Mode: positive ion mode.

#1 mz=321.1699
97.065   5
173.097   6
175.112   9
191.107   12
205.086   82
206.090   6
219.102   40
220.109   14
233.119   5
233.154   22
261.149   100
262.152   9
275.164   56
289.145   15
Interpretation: Ion C18H25O5+, likely [M+H]+ of C18H24O5; structure open. Retention time: 320 s.
Assigned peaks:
- 289.145 = C17H21O4+ loss of CH4O
- 275.164 = C17H23O3+ loss of CH2O2
- 261.149 = C16H21O3+ loss of C2H4O2
- 233.154 = C15H21O2+ loss of C3H4O3
- 233.119 = C14H17O3+ loss of C4H8O2
- 220.109 = C13H16O3+•
- 219.102 = C13H15O3+
- 205.086 = C12H13O3+
- 191.107 = C12H15O2+
- 175.112 = C12H15O+
- 173.097 = C12H13O+
- 97.065 = C6H9O+

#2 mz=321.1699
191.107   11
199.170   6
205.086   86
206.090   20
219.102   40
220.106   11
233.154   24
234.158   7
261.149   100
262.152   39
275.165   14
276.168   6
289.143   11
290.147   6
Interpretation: Ion C18H25O5+, likely [M+H]+ of C18H24O5; structure open. Retention time: 320 s.
Assigned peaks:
- 289.143 = C17H21O4+ loss of CH4O
- 275.165 = C17H23O3+ loss of CH2O2
- 261.149 = C16H21O3+ loss of C2H4O2
- 233.154 = C15H21O2+ loss of C3H4O3
- 219.102 = C13H15O3+
- 205.086 = C12H13O3+
- 191.107 = C12H15O2+

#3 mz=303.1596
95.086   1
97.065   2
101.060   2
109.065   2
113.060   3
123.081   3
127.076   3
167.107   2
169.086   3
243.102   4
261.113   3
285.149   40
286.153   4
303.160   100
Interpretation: Ion C18H23O4+, likely [M+H]+ of C18H22O4; structure open. Retention time: 314 s.
Assigned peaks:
- 303.160 = C18H23O4+ precursor
- 285.149 = C18H21O3+ loss of H2O
- 261.113 = C15H17O4+ loss of C3H6
- 243.102 = C15H15O3+ loss of C3H8O
- 169.086 = C9H13O3+
- 127.076 = C7H11O2+
- 113.060 = C6H9O2+
- 109.065 = C7H9O+
- 101.060 = C5H9O2+
- 97.065 = C6H9O+

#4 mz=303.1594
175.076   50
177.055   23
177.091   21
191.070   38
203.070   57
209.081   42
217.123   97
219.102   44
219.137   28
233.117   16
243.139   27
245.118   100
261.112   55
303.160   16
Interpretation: The ion is C18H23O4+. Retention time: 324 s.
Assigned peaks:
- 303.160 = C18H23O4+ precursor
- 261.112 = C15H17O4+ loss of C3H6
- 245.118 = C15H17O3+ loss of C3H6O
- 243.139 = C16H19O2+ loss of C2H4O2
- 233.117 = C14H17O3+ loss of C4H6O
- 219.137 = C14H19O2+ loss of C4H4O2
- 219.102 = C13H15O3+ loss of C5H8O
- 217.123 = C14H17O2+ loss of C4H6O2
- 209.081 = C11H13O4+ loss of C7H10
- 203.070 = C12H11O3+
- 191.070 = C11H11O3+
- 177.091 = C11H13O2+
- 177.055 = C10H9O3+
- 175.076 = C11H11O2+

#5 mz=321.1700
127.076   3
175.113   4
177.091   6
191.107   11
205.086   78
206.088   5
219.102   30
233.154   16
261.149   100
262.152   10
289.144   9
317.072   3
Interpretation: Ion C18H25O5+, likely [M+H]+ of C18H24O5; structure open. Retention time: 326 s.
Assigned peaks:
- 289.144 = C17H21O4+ loss of CH4O
- 261.149 = C16H21O3+ loss of C2H4O2
- 233.154 = C15H21O2+ loss of C3H4O3
- 219.102 = C13H15O3+
- 205.086 = C12H13O3+
- 191.107 = C12H15O2+
- 177.091 = C11H13O2+

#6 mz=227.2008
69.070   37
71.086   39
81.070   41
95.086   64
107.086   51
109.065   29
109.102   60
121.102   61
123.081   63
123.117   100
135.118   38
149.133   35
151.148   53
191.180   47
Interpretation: Ion C14H27O2+, likely [M+H]+ of C14H26O2; structure open. Retention time: 320 s.
Assigned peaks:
- 191.180 = C14H23+ loss of 2 H2O
- 151.148 = C11H19+ loss of C3H8O2
- 149.133 = C11H17+ loss of C3H10O2
- 123.117 = C9H15+
- 121.102 = C9H13+
- 109.102 = C8H13+
- 109.065 = C7H9O+
- 107.086 = C8H11+
- 95.086 = C7H11+
- 81.070 = C6H9+
- 71.086 = C5H11+
- 69.070 = C5H9+

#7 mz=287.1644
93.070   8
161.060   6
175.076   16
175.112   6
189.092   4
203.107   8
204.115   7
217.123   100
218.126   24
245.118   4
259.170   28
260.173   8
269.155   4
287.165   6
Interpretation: The ion is C18H23O3+. Retention time: 319 s.
Assigned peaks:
- 287.165 = C18H23O3+ precursor
- 269.155 = C18H21O2+ loss of H2O
- 259.170 = C17H23O2+ loss of CO
- 245.118 = C15H17O3+ loss of C3H6
- 217.123 = C14H17O2+ loss of C4H6O
- 203.107 = C13H15O2+ loss of C5H8O
- 189.092 = C12H13O2+ loss of C6H10O
- 175.112 = C12H15O+
- 175.076 = C11H11O2+
- 161.060 = C10H9O2+
- 93.070 = C7H9+

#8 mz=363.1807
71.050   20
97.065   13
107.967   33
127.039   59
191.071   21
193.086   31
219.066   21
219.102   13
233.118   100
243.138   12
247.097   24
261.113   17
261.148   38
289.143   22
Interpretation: Ion C20H27O6+, likely [M+H]+ of C20H26O6; structure open. Retention time: 325 s.
Assigned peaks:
- 289.143 = C17H21O4+ loss of C3H6O2
- 261.148 = C16H21O3+
- 261.113 = C15H17O4+
- 247.097 = C14H15O4+
- 243.138 = C16H19O2+
- 233.118 = C14H17O3+
- 219.102 = C13H15O3+
- 219.066 = C12H11O4+
- 193.086 = C11H13O3+
- 191.071 = C11H11O3+
- 127.039 = C6H7O3+
- 97.065 = C6H9O+
- 71.050 = C4H7O+

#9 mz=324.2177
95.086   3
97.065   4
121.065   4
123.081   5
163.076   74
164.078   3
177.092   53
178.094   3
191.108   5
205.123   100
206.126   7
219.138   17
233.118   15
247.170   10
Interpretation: Ion C18H30NO4+, likely [M+NH4]+ of C18H26O4; structure open. Retention time: 318 s.
Assigned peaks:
- 247.170 = C16H23O2+ loss of C2H7NO2
- 219.138 = C14H19O2+
- 205.123 = C13H17O2+
- 191.108 = C12H15O2+
- 177.092 = C11H13O2+
- 163.076 = C10H11O2+
- 97.065 = C6H9O+

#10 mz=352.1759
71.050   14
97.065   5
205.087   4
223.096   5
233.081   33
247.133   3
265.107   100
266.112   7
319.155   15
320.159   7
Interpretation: The ion is C18H26NO6+. Retention time: 327 s.
Assigned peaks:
- 265.107 = C14H17O5+ loss of C4H9NO
- 233.081 = C13H13O4+
- 223.096 = C12H15O4+
- 97.065 = C6H9O+
- 71.050 = C4H7O+

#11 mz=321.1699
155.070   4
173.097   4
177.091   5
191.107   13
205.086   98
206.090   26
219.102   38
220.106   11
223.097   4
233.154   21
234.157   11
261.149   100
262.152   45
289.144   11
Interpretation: Ion C18H25O5+, likely [M+H]+ of C18H24O5; structure open. Retention time: 326 s.
Assigned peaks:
- 289.144 = C17H21O4+ loss of CH4O
- 261.149 = C16H21O3+ loss of C2H4O2
- 233.154 = C15H21O2+ loss of C3H4O3
- 223.097 = C12H15O4+ loss of C6H10O
- 219.102 = C13H15O3+
- 205.086 = C12H13O3+
- 191.107 = C12H15O2+
- 177.091 = C11H13O2+
- 173.097 = C12H13O+
- 155.070 = C8H11O3+

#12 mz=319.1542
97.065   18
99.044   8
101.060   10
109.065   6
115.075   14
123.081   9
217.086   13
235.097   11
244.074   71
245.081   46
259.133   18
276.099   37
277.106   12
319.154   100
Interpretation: The ion is C18H23O5+. Retention time: 328 s.
Assigned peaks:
- 319.154 = C18H23O5+ precursor
- 276.099 = C15H16O5+•
- 259.133 = C16H19O3+ loss of C2H4O2
- 245.081 = C14H13O4+ loss of C4H10O
- 244.074 = C14H12O4+•
- 235.097 = C13H15O4+ loss of C5H8O
- 217.086 = C13H13O3+
- 115.075 = C6H11O2+
- 109.065 = C7H9O+
- 101.060 = C5H9O2+
- 99.044 = C5H7O2+
- 97.065 = C6H9O+

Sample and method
Organism: Homo sapiens
Instrument: Q Exactive
Sample: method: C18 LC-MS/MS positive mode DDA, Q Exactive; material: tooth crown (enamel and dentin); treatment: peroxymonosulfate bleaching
Project: phase 3 300 human teeth samples
Repository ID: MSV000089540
